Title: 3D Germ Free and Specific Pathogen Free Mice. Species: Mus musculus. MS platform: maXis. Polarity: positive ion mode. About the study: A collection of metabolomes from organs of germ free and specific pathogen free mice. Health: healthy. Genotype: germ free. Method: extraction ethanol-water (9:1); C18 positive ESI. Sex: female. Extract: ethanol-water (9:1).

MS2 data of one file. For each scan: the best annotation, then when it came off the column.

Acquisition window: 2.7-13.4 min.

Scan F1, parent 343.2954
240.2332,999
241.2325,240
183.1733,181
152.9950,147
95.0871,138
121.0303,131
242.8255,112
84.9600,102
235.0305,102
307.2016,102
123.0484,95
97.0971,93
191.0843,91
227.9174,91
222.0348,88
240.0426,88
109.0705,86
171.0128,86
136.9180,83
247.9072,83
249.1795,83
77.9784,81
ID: Ion formula C19H39N2O3+; adduct and structure open. Observed at 5.5 min.
Annotated peaks: 183.1733 C12H23O+ | 240.2332 C15H30NO+

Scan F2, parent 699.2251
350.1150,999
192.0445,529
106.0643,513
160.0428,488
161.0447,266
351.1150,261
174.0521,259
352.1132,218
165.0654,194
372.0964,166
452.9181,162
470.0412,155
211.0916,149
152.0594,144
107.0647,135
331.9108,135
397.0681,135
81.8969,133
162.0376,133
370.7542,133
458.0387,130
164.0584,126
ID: Ion formula C32H39N6O8S2+; adduct and structure open. Observed at 3.1 min.
Annotated peaks: 106.0643 C7H8N+ | 160.0428 C6H10NO2S+ | 162.0376 C9H8NS+ | 164.0584 C8H8N2O2+• | 165.0654 C8H9N2O2+ | 211.0916 C6H15N2O6+

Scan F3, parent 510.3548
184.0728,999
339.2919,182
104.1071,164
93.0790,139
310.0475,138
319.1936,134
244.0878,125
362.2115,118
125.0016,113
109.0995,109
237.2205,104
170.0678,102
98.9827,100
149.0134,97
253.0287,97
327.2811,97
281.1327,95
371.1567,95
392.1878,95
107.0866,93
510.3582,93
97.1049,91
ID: Fragments are those of a lysophosphatidylcholine. Mass fits LPC 17:0, C25H52NO7P, as [M+H]+. The spectrum gives chain length, not branching or attachment site. Observed at 7.0 min.
Annotated peaks: 104.1071 C5H14NO+ | 184.0728 C5H15NO4P+ | 237.2205 C16H29O+ | 339.2919 C24H37N+• | 510.3582 precursor

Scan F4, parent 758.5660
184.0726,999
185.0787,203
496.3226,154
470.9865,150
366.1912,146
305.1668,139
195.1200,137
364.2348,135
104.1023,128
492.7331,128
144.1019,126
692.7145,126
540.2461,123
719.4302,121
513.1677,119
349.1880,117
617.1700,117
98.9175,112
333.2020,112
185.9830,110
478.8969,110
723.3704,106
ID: PC 34:2, C42H80NO8P, [M+H]+; phosphatidylcholine by its class-specific fragments. Observed at 5.6 min.
Annotated peaks: 144.1019 C7H14NO2+ | 184.0726 C5H15NO4P+ | 349.1880 C19H27NO5+•

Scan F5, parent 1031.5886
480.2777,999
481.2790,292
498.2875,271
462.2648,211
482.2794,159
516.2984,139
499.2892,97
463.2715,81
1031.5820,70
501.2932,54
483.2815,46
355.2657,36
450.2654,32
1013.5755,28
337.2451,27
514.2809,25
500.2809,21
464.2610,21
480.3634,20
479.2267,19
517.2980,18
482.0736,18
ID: Ion formula C52H91N2O14S2+; adduct and structure open. Class: Steroids and steroid derivatives. Observed at 4.4 min.
Annotated peaks: 482.2794 C22H44NO8S+ | 1031.5820 precursor
Possible structures for C26H45NO7S [2M+H]+ (probability): taurohyocholic acid, CC(CCC(=O)NCCS(=O)(=O)O)C1CCC2C3C(O)C(O)C4CC(O)CCC4(C)C3CCC12C 30% | not listed 70%

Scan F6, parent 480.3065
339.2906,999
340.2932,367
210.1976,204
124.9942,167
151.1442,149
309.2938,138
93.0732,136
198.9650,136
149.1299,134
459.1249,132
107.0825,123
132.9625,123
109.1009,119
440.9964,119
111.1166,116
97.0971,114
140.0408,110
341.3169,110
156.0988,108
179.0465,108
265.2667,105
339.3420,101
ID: Fragments are those of a lysophosphatidylethanolamine. Mass fits LPE 18:1, C23H46NO7P, as [M+H]+. Double-bond position and branching are not determined. Observed at 6.8 min.
Annotated peaks: 109.1009 C8H13+ | 111.1166 C8H15+ | 179.0465 C6H12O4P+ | 339.2906 C21H39O3+

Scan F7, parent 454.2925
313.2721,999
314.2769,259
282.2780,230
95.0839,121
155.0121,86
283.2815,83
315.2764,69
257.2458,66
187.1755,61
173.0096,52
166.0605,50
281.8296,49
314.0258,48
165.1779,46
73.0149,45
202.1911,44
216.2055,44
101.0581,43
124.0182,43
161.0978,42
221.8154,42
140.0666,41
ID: lysophosphatidylethanolamine; LPE 16:0; C21H44NO7P; [M+H]+. Observed at 6.8 min.
Annotated peaks: 282.2780 C18H36NO+ | 313.2721 C19H37O3+
